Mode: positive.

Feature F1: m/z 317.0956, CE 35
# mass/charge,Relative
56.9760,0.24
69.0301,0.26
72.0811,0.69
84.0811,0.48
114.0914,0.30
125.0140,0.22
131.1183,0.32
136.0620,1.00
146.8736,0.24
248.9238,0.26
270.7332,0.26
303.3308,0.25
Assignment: Composition C10H18N2NaO8+; not identified further. Another ion of the same compound would help confirm this. Retention time: 48 s.

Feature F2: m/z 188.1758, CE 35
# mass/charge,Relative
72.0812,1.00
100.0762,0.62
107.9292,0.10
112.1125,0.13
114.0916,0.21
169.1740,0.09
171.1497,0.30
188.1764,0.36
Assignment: N1-Acetylspermidine, C9H21N3O, [M+H]+, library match (level 2). SMILES CC(=O)NCCCNCCCCN. Retention time: 45 s.

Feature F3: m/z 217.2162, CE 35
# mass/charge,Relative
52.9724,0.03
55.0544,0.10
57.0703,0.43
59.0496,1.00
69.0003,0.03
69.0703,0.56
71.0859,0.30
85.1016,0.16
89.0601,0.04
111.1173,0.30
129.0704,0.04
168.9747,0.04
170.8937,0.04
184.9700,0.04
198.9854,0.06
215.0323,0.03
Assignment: Likely formula C13H28O2 ([M+H]+, ion C13H29O2+). Retention time: 8 s.

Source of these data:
Sample origin: Vibrio cholerae
Acquired on: Thermo Fusion Orbitrap
This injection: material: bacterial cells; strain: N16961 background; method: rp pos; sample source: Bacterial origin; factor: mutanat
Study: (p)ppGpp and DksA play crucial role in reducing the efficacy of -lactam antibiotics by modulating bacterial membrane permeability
